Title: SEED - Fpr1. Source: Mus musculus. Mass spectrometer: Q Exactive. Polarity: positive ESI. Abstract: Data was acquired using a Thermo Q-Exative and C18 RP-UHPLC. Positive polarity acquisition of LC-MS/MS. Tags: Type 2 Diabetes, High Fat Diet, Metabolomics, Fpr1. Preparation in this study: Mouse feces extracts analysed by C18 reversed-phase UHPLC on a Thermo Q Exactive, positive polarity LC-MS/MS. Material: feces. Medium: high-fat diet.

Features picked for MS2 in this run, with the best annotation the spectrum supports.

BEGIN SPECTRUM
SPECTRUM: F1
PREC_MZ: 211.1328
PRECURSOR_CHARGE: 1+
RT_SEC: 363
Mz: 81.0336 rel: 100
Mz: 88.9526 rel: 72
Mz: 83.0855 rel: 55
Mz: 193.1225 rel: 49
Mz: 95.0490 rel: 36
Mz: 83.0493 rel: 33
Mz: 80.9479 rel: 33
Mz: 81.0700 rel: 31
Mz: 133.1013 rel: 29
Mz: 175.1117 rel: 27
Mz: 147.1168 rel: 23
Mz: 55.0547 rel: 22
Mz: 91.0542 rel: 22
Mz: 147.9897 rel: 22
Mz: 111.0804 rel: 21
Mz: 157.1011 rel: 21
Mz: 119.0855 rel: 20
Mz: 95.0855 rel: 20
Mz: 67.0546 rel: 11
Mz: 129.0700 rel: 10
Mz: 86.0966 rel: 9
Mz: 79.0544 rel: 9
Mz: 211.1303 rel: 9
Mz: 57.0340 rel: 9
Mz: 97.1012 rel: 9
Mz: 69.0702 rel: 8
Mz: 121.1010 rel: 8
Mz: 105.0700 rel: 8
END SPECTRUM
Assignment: Ion C12H19O3+, likely [M+H]+ of C12H18O3; structure open.
Ranked candidates for C12H18O3 [M+H]+: 2-furan-octanoic acid, O=C(O)CCCCCCCc1ccco1 0.24; something else 0.76

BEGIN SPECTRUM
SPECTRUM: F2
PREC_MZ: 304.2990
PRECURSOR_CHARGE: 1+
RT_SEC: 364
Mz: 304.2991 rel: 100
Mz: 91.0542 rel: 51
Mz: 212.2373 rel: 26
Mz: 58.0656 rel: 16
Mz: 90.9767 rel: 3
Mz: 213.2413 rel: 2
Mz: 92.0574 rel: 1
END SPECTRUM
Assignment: [M]+ of C21H38N: Benzododecinium, CCCCCCCCCCCC[N+](C)(C)Cc1ccccc1, or an isomer much like it. Likely class: Benzene and substituted derivatives.
Ranked candidates for C21H38N [M]+: Benzododecinium, CCCCCCCCCCCC[N+](C)(C)Cc1ccccc1 0.97; something else 0.03

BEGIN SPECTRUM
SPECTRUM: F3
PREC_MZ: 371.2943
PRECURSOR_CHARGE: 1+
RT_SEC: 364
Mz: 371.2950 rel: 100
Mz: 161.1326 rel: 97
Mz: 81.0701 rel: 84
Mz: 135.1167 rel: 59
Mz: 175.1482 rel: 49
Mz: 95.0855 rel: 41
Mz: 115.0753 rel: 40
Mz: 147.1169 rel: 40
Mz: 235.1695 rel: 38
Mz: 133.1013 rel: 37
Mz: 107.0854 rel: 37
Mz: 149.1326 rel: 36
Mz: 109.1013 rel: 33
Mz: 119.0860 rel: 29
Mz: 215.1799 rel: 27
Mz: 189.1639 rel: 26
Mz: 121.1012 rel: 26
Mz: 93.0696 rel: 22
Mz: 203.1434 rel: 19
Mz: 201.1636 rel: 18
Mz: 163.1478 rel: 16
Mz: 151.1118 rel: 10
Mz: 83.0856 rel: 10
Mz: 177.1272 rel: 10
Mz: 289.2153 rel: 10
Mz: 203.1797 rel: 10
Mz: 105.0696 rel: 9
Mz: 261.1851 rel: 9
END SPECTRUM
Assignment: Composition C25H39O2+; not identified further.

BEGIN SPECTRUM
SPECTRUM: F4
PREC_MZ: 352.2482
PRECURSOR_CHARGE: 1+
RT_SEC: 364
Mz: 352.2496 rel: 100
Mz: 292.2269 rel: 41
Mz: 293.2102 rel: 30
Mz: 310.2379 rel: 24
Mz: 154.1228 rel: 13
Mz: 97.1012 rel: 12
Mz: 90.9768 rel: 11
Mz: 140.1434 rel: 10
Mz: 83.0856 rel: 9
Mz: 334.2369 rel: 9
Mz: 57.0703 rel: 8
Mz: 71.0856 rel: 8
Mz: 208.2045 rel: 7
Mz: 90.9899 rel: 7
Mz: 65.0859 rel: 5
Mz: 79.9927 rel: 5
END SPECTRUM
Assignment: Ion formula probably C20H34NO4+.

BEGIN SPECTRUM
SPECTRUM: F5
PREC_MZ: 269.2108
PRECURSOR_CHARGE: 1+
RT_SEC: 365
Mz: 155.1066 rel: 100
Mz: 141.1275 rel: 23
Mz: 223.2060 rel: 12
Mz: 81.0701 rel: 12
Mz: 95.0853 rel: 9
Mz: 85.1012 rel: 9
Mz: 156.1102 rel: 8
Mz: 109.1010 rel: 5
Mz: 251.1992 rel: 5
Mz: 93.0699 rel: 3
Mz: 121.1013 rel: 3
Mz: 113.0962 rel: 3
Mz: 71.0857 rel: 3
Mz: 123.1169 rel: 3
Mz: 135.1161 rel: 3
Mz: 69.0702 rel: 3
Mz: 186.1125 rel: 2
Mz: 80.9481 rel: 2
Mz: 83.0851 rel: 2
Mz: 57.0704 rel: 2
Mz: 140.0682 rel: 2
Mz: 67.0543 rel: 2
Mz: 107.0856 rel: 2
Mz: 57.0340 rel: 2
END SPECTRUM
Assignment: Composition C16H29O3+; not identified further.
